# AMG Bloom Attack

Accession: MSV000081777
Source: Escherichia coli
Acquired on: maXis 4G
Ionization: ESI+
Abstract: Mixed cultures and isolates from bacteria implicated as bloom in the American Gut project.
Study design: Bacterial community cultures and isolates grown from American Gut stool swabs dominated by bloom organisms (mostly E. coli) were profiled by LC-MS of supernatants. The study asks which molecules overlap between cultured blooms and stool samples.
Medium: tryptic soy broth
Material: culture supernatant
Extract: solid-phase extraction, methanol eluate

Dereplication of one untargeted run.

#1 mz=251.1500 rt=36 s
82.052 7
83.060 7 C4H7N2+
84.044 2 C4H6NO+
84.083 6
86.096 14 C5H12N+
95.059 4 C5H7N2+
98.060 2 C5H8NO+
107.050 2 C7H7O+
110.071 34 C5H8N3+
112.084 2
120.082 4 C8H10N+
122.069 2
129.101 2 C6H13N2O+
139.087 3 C7H11N2O+
141.978 2
166.059 8
166.084 3
167.059 2
167.097 2
169.097 4 C8H13N2O2+ (C4H6N2 lost)
174.020 2
175.111 2
178.132 13 C10H16N3+ (C2H3NO2 lost)
183.090 3
194.136 3
195.109 3
196.119 3
206.127 2 C11H16N3O+ (CH3NO lost)
207.152 2
211.059 3
222.086 2
223.150 4
228.107 2
230.150 2
235.090 3
251.150 100 precursor
Annotation?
Tentative composition C12H19N4O2+. Class: Carboxylic acids and derivatives. Estimated probability 0.84.

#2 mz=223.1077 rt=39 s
84.082 4
85.036 4
86.092 4
98.061 3
103.056 2
104.049 3
106.044 3
107.061 2
110.045 3
110.069 7
120.079 100 C8H10N+
121.084 12
130.081 3
137.075 3
138.074 2
141.054 4
141.098 2
146.057 2
152.944 3
155.078 2
159.115 3
159.965 5
163.039 3
169.094 2
170.963 2
175.092 3
176.121 4
178.128 3
182.081 2
192.087 3
194.139 3
199.095 4
201.006 2
205.093 4
214.017 4
223.110 13
Annotation?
Ion C11H15N2O3+, likely [M+H]+ of C11H14N2O3; structure open. Class: Carboxylic acids and derivatives. Estimated probability 0.92.

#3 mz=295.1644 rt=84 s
83.046 4
86.094 12
91.054 10 C7H7+
110.067 4
110.973 3
116.069 6 C5H10NO2+
118.064 5 C8H8N+
119.049 6 C8H7O+
120.081 3
129.101 3
132.099 3
136.075 100 C8H10NO+
137.074 3
141.110 5
142.052 3
147.061 4
149.058 3
156.075 3
160.093 3
167.080 4
170.065 3
188.101 4
189.028 3
194.134 3
196.058 3
206.103 3
236.115 4
244.170 4
249.164 6
260.115 3
272.161 3
278.014 3
278.130 3
278.760 3
291.066 4
293.159 10
Which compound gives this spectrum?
Ion C15H23N2O4+, likely [M+H]+ of C15H22N2O4; structure open. Class: Carboxylic acids and derivatives. Estimated probability 0.98.

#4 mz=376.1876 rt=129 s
84.041 9
84.079 19 C5H10N+
86.094 8
102.054 8 C4H8NO2+
110.071 13 C5H8N3+
116.071 39 C5H10NO2+
119.049 8 C8H7O+
120.061 7
120.085 6
129.102 8 C6H13N2O+
130.062 11
136.075 37 C8H10NO+
137.075 6
138.054 15 C7H8NO2+
147.154 5
155.084 10 C12H11+
159.060 8
159.091 14 C10H11N2+
169.064 7 C12H9O+
170.057 5
186.125 6
195.152 7
211.141 6
225.119 5
226.150 5
233.127 100 C13H17N2O2+
234.131 12
235.142 7 C13H19N2O2+
254.057 5
261.124 64 C14H17N2O3+
262.127 6
273.148 5 C17H21O3+
279.135 28 C14H19N2O4+ (C5H7NO lost)
284.136 6
343.184 6
369.194 6
Annotation?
Ion C19H26N3O5+, likely [M+H]+ of C19H25N3O5; structure open. Estimated probability 0.90.
Chance of each structure for C19H25N3O5 [M+H]+: Pro-Tyr-Pro, O=C(NC(Cc1ccc(O)cc1)C(=O)N1CCCC1C(=O)O)C1CCCN1: 42% | Tyr-Pro-Pro, NC(Cc1ccc(O)cc1)C(=O)N1CCCC1C(=O)N1CCCC1C(=O)O: 4% | other: 54%
